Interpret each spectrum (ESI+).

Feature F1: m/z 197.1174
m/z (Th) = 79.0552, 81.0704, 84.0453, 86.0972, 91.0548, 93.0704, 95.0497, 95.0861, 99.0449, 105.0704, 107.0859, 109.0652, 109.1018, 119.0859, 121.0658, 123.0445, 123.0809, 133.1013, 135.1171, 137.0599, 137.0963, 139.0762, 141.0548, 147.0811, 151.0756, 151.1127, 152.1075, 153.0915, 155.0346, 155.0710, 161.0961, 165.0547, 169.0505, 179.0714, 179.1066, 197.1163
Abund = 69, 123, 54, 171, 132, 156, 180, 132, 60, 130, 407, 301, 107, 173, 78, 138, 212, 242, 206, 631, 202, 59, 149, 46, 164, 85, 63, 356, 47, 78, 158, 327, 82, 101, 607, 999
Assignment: Not annotated. Elutes at 206 s.

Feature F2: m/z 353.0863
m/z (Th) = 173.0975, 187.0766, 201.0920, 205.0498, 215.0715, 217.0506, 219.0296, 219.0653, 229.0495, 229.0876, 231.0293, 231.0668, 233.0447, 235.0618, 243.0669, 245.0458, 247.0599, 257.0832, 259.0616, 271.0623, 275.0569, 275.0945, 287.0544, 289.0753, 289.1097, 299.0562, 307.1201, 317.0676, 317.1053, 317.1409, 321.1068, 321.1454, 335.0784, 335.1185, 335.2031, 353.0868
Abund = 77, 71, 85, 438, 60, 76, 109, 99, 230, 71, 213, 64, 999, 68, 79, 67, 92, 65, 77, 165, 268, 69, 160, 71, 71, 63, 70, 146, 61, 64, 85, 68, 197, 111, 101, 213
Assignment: Ion C16H17O9+, likely [M+H]+ of C16H16O9; structure open. Elutes at 182 s.
Annotated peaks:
173.0975 C12H13O+
187.0766 C12H11O2+
201.0920 C13H13O2+
205.0498 C11H9O4+
215.0715 C13H11O3+
217.0506 C12H9O4+
219.0296 C11H7O5+
219.0653 C12H11O4+
229.0495 C13H9O4+
229.0876 C14H13O3+
231.0293 C12H7O5+
231.0668 C13H11O4+
233.0447 C12H9O5+
235.0618 C12H11O5+
243.0669 C14H11O4+
245.0458 C13H9O5+
247.0599 C13H11O5+
257.0832 C15H13O4+
259.0616 C14H11O5+
271.0623 C15H11O5+
275.0569 C14H11O6+
299.0562 C16H11O6+
317.0676 C16H13O7+
335.0784 C16H15O8+
353.0868 precursor

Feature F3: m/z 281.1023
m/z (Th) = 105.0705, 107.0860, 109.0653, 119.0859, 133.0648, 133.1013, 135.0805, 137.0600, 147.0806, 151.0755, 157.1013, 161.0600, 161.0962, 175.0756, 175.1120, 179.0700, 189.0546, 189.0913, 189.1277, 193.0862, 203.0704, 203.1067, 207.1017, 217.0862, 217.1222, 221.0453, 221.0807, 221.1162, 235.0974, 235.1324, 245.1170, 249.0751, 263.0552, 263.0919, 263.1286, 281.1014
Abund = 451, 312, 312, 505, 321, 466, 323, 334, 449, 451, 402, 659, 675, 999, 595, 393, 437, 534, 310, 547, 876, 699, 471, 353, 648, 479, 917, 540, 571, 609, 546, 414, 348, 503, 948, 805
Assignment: Composition C14H17O6+; not identified further. Elutes at 209 s.
Annotated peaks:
105.0705 C8H9+
107.0860 C8H11+
109.0653 C7H9O+
119.0859 C9H11+
133.0648 C9H9O+
133.1013 C10H13+
135.0805 C9H11O+
137.0600 C8H9O2+
147.0806 C10H11O+
151.0755 C9H11O2+
157.1013 C12H13+
161.0600 C10H9O2+
161.0962 C11H13O+
175.0756 C11H11O2+
175.1120 C12H15O+
179.0700 C10H11O3+
189.0546 C11H9O3+
189.0913 C12H13O2+
193.0862 C11H13O3+
203.0704 C12H11O3+
203.1067 C13H15O2+
207.1017 C12H15O3+
217.0862 C13H13O3+
221.0453 C11H9O5+
221.0807 C12H13O4+
235.0974 C13H15O4+
263.0919 C14H15O5+
281.1014 precursor

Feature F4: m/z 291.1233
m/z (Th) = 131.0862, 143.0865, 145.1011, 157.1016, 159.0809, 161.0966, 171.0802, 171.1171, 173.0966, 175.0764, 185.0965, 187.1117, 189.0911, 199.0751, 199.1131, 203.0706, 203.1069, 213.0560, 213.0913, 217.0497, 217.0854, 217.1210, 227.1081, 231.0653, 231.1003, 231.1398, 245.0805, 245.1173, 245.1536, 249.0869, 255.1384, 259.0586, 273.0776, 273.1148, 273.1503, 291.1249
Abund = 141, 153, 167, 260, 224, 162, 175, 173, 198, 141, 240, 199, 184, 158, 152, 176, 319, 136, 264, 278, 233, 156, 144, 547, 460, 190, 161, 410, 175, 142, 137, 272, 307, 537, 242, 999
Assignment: Composition C16H19O5+; not identified further. Elutes at 228 s.
Annotated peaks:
131.0862 C10H11+
143.0865 C11H11+
145.1011 C11H13+
157.1016 C12H13+
159.0809 C11H11O+
161.0966 C11H13O+
171.0802 C12H11O+
171.1171 C13H15+
173.0966 C12H13O+
175.0764 C11H11O2+
185.0965 C13H13O+
187.1117 C13H15O+
189.0911 C12H13O2+
199.0751 C13H11O2+
199.1131 C14H15O+
203.0706 C12H11O3+
203.1069 C13H15O2+
213.0560 C13H9O3+
213.0913 C14H13O2+
217.0497 C12H9O4+
227.1081 C15H15O2+
231.0653 C13H11O4+
245.1173 C15H17O3+
291.1249 precursor

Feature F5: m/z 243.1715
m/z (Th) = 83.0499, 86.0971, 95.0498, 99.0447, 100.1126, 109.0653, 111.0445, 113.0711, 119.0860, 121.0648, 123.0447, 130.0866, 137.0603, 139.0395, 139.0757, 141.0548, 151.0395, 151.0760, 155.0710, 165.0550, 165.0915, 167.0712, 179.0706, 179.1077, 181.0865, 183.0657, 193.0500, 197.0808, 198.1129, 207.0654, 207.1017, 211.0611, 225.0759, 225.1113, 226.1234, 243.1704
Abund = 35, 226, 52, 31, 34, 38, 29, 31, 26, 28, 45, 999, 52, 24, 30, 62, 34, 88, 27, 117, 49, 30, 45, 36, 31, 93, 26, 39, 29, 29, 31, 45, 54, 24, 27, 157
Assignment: Ion C12H23N2O3+, likely [M+H]+ of C12H22N2O3; structure open. Likely class: Carboxylic acids and derivatives. Elutes at 166 s.
Annotated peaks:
86.0971 C5H12N+
95.0498 C6H7O+
123.0447 C7H7O2+
130.0866 C6H12NO2+
141.0548 C7H9O3+
151.0760 C9H11O2+
165.0915 C10H13O2+
243.1704 precursor

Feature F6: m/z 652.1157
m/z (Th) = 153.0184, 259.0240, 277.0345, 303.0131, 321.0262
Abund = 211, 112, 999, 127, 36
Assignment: Ion C27H26NO18+, likely [M+NH4]+ of C27H22O18; structure open. Elutes at 67 s.
Annotated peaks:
153.0184 C7H5O4+
259.0240 C13H7O6+
277.0345 C13H9O7+

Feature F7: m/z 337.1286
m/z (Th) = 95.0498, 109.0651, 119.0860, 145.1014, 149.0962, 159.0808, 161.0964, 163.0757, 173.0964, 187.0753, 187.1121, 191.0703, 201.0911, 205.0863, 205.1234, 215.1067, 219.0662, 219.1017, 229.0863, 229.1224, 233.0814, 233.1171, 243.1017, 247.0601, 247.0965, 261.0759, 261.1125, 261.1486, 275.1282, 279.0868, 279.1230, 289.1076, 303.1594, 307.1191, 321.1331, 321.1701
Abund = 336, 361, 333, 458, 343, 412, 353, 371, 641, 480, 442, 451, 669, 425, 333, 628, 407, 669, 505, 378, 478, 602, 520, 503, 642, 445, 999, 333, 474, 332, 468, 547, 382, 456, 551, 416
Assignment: Composition C17H21O7+; not identified further. Elutes at 232 s.
Annotated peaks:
95.0498 C6H7O+
109.0651 C7H9O+
119.0860 C9H11+
145.1014 C11H13+
149.0962 C10H13O+
159.0808 C11H11O+
161.0964 C11H13O+
163.0757 C10H11O2+
173.0964 C12H13O+
187.0753 C12H11O2+
187.1121 C13H15O+
191.0703 C11H11O3+
201.0911 C13H13O2+
205.0863 C12H13O3+
205.1234 C13H17O2+
215.1067 C14H15O2+
219.0662 C12H11O4+
219.1017 C13H15O3+
229.0863 C14H13O3+
229.1224 C15H17O2+
233.0814 C13H13O4+
233.1171 C14H17O3+
243.1017 C15H15O3+
247.0601 C13H11O5+
247.0965 C14H15O4+
261.0759 C14H13O5+
261.1125 C15H17O4+
275.1282 C16H19O4+
279.0868 C14H15O6+
279.1230 C15H19O5+
289.1076 C16H17O5+
307.1191 C16H19O6+

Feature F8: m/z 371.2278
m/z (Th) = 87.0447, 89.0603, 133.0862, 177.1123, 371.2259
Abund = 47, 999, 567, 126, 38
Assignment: Composition C16H35O9+; not identified further. Elutes at 176 s.
Annotated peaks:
87.0447 C4H7O2+
89.0603 C4H9O2+
133.0862 C6H13O3+
177.1123 C8H17O4+
371.2259 precursor

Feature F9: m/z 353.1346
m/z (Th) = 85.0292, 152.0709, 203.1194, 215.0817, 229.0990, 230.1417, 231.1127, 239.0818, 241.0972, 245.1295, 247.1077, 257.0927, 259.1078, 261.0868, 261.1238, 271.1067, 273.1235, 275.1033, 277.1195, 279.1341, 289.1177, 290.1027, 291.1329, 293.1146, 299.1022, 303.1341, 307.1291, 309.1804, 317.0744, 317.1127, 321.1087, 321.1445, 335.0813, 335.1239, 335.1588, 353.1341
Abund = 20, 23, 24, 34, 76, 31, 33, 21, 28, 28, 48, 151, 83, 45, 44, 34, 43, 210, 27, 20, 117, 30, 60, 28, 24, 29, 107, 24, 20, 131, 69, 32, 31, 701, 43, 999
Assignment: Tentative composition C16H21N2O7+. Elutes at 161 s.
Annotated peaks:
215.0817 C12H11N2O2+
229.0990 C13H13N2O2+
231.1127 C13H15N2O2+
245.1295 C14H17N2O2+
247.1077 C13H15N2O3+
257.0927 C14H13N2O3+
259.1078 C14H15N2O3+
261.0868 C13H13N2O4+
261.1238 C14H17N2O3+
273.1235 C15H17N2O3+
275.1033 C14H15N2O4+
289.1177 C12H19NO7+•
290.1027 C15H16NO5+
307.1291 C15H19N2O5+
321.1087 C15H17N2O6+
335.1239 C16H19N2O6+
353.1341 precursor

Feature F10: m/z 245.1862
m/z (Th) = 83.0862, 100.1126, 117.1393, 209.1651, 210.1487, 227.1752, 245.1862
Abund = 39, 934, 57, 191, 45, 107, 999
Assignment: Ion C12H25N2O3+, likely [M+H]+ of C12H24N2O3; structure open. Elutes at 68 s.
Chance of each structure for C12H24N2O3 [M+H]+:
6-(6-aminohexylamino)-6-oxohexanoic acid, NCCCCCCNC(=O)CCCCC(=O)O (in silico), p=22%
other, p=78%
Annotated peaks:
83.0862 C6H11+
100.1126 C6H14N+
117.1393 C6H17N2+
209.1651 C12H21N2O+
210.1487 C12H20NO2+
227.1752 C12H23N2O2+
245.1862 precursor

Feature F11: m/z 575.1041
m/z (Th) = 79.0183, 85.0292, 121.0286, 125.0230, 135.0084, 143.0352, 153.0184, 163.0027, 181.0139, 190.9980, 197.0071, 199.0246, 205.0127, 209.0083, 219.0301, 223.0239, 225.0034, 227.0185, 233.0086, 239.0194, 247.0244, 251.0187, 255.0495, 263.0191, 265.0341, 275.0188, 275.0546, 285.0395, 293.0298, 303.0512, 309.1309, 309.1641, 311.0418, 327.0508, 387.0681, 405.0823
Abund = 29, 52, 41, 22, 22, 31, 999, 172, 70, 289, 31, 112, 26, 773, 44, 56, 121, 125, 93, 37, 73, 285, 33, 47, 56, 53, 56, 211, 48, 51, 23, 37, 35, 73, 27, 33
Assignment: Ion C26H23O15+, likely [M+H]+ of C26H22O15; structure open. Elutes at 150 s.
Annotated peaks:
85.0292 C4H5O2+
121.0286 C7H5O2+
153.0184 C7H5O4+
181.0139 C8H5O5+
199.0246 C8H7O6+
209.0083 C9H5O6+
219.0301 C11H7O5+
223.0239 C10H7O6+
225.0034 C9H5O7+
227.0185 C9H7O7+
247.0244 C12H7O6+
251.0187 C11H7O7+
263.0191 C12H7O7+
265.0341 C12H9O7+
275.0188 C13H7O7+
285.0395 C15H9O6+
293.0298 C13H9O8+
303.0512 C15H11O7+
327.0508 C17H11O7+

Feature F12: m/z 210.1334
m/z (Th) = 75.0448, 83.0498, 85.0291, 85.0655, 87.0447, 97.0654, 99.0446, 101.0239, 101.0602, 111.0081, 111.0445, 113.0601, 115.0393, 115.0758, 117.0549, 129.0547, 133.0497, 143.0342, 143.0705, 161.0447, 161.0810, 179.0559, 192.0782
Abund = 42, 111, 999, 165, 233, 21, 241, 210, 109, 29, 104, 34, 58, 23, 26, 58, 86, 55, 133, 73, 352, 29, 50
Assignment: Ion C8H20NO5+, likely [M+NH4]+ of C8H16O5; structure open. Elutes at 60 s.
Annotated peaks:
75.0448 C3H7O2+
83.0498 C5H7O+
85.0291 C4H5O2+
85.0655 C5H9O+
87.0447 C4H7O2+
99.0446 C5H7O2+
101.0239 C4H5O3+
101.0602 C5H9O2+
111.0445 C6H7O2+
115.0393 C5H7O3+
129.0547 C6H9O3+
133.0497 C5H9O4+
143.0705 C7H11O3+
161.0810 C7H13O4+

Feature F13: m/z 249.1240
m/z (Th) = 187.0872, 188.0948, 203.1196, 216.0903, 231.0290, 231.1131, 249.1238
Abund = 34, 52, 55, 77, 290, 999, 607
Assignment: Composition C13H17N2O3+; not identified further. Elutes at 149 s.
Annotated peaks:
203.1196 C12H15N2O+
231.1131 C13H15N2O2+
249.1238 precursor

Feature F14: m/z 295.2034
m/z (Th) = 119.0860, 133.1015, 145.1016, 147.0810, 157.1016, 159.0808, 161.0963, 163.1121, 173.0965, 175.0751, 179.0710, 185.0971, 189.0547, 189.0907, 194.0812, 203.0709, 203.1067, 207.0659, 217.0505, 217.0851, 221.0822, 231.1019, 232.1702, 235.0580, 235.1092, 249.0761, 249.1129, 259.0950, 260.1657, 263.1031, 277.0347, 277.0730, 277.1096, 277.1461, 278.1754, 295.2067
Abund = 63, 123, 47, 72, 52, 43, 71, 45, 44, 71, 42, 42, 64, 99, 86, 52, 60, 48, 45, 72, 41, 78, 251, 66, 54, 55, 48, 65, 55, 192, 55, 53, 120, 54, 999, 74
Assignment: Composition C16H27N2O3+; not identified further. Elutes at 185 s.
Annotated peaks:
119.0860 C9H11+
133.1015 C10H13+
145.1016 C11H13+
147.0810 C10H11O+
157.1016 C12H13+
159.0808 C11H11O+
161.0963 C11H13O+
163.1121 C11H15O+
179.0710 C10H11O3+
185.0971 C13H13O+
194.0812 C10H12NO3+
203.1067 C13H15O2+
232.1702 C15H22NO+
260.1657 C16H22NO2+
278.1754 C16H24NO3+

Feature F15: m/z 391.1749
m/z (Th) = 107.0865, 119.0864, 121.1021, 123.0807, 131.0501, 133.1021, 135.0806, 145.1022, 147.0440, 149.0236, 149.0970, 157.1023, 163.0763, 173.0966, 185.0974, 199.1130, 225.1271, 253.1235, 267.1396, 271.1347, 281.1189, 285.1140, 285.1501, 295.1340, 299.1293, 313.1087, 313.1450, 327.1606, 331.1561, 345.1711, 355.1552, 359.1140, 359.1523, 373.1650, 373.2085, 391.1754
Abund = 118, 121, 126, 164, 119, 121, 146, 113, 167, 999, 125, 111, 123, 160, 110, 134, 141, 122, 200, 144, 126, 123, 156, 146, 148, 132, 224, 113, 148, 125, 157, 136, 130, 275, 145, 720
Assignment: Ion C21H27O7+, likely [M+H]+ of C21H26O7; structure open. Elutes at 252 s.
Chance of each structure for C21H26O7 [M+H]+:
Salvinorin B, COC(=O)C1CC(O)C(=O)C2C1(C)CCC1C(=O)OC(c3ccoc3)CC12C, p=50%
COC1=CC(O)C2CC3OC(=O)CC4C(C)=C(OC)C(=O)C(C2(C)C1=O)C34C, p=13%
COC1=CCC2CC3OC(=O)CC4(O)C(C)=C(OC)C(=O)C(C2(C)C1=O)C34C (in silico), p=3%
other, p=34%
Annotated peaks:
107.0865 C8H11+
119.0864 C9H11+
121.1021 C9H13+
123.0807 C8H11O+
131.0501 C9H7O+
133.1021 C10H13+
135.0806 C9H11O+
145.1022 C11H13+
147.0440 C9H7O2+
149.0236 C8H5O3+
149.0970 C10H13O+
157.1023 C12H13+
163.0763 C10H11O2+
173.0966 C12H13O+
185.0974 C13H13O+
199.1130 C14H15O+
225.1271 C16H17O+
253.1235 C17H17O2+
267.1396 C18H19O2+
271.1347 C17H19O3+
281.1189 C18H17O3+
285.1140 C17H17O4+
285.1501 C18H21O3+
295.1340 C19H19O3+
299.1293 C18H19O4+
313.1087 C18H17O5+
313.1450 C19H21O4+
327.1606 C20H23O4+
331.1561 C19H23O5+
345.1711 C20H25O5+
355.1552 C21H23O5+
373.1650 C21H25O6+
391.1754 precursor

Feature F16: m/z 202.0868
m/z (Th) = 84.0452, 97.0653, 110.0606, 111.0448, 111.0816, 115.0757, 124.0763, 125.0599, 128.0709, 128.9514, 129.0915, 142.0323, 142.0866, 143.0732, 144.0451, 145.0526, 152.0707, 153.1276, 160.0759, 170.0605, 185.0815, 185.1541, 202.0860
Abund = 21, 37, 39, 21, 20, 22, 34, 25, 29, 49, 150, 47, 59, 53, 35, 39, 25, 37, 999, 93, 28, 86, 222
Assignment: Composition C12H12NO2+; not identified further. Elutes at 172 s.
Annotated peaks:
160.0759 C10H10NO+
170.0605 C11H8NO+
202.0860 precursor

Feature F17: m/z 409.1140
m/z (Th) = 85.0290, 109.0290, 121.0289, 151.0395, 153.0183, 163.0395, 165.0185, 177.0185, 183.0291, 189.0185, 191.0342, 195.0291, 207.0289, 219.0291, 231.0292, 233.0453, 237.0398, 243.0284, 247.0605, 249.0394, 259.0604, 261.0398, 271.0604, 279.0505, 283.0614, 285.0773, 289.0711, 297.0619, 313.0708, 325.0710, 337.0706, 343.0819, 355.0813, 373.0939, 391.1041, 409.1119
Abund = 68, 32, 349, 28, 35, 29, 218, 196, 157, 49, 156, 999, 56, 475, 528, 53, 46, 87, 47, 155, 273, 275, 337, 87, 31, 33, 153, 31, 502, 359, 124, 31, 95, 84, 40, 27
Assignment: Neutral formula C19H20O10 ([M+H]+); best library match 1,5-anhydro-1-[2,4,6-trihydroxy-3-(4-hydroxybenzoyl)phenyl]-d-glucitol, SMILES O=C(c1ccc(O)cc1)c1c(O)cc(O)c(C2OC(CO)C(O)C(O)C2O)c1O. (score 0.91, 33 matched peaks). Elutes at 168 s.
Annotated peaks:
85.0290 C4H5O2+
109.0290 C6H5O2+
121.0289 C7H5O2+ (*C(=O)c1ccc(O)cc1)
153.0183 C7H5O4+
163.0395 C9H7O3+
165.0185 C8H5O4+
177.0185 C9H5O4+
183.0291 C8H7O5+
191.0342 C10H7O4+
195.0291 C9H7O5+
207.0289 C10H7O5+
219.0291 C11H7O5+
231.0292 C12H7O5+
233.0453 C12H9O5+
247.0605 C13H11O5+ (*c1c(O)cc(O)c(C(=O)c2ccc(O)cc2)c1O)
249.0394 C12H9O6+
259.0604 C14H11O5+
261.0398 C13H9O6+
271.0604 C15H11O5+
279.0505 C13H11O7+
283.0614 C16H11O5+
289.0711 C15H13O6+
313.0708 C17H13O6+
325.0710 C18H13O6+
337.0706 C19H13O6+
355.0813 C19H15O7+
373.0939 C19H17O8+
391.1041 C19H19O9+
409.1119 precursor

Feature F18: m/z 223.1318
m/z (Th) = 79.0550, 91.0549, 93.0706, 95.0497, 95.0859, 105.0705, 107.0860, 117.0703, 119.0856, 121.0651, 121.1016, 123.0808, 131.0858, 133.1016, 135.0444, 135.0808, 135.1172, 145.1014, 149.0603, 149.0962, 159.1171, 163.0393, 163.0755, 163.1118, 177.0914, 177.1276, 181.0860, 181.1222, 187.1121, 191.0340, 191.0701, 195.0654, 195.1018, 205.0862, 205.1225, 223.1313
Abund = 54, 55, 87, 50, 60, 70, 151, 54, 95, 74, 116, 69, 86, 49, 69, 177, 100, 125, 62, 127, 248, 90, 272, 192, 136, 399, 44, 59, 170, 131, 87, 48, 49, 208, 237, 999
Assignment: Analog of Terrecyclic Acid (C=C1C(=O)CC2C3CCC(C(=O)O)C12CC3(C)C); mass difference -26.0157, -C2H2. That gives C13H18O3 ([M+H]+). Treat the relationship as a lead only. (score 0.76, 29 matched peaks). Elutes at 242 s.
Annotated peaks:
79.0550 C6H7+
93.0706 C7H9+
95.0859 C7H11+
105.0705 C8H9+
107.0860 C8H11+
117.0703 C9H9+
119.0856 C9H11+
121.0651 C8H9O+
121.1016 C9H13+
123.0808 C8H11O+
131.0858 C10H11+
133.1016 C10H13+
135.0808 C9H11O+
135.1172 C10H15+
145.1014 C11H13+
149.0603 C9H9O2+
149.0962 C10H13O+
159.1171 C12H15+
163.1118 C11H15O+
177.0914 C11H13O2+
177.1276 C12H17O+
181.1222 C11H17O2+
187.1121 C13H15O+
205.1225 C13H17O2+
223.1313 precursor

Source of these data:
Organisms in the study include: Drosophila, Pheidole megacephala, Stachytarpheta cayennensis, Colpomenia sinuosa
MS platform: Q Exactive
Preparation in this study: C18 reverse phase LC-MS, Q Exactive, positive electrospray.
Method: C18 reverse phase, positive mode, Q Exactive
Extract: methanol (100%)
Latitude and longitude as deposited: 21.62 N, 158.02 W
Material: seawater dissolved organic matter
Title: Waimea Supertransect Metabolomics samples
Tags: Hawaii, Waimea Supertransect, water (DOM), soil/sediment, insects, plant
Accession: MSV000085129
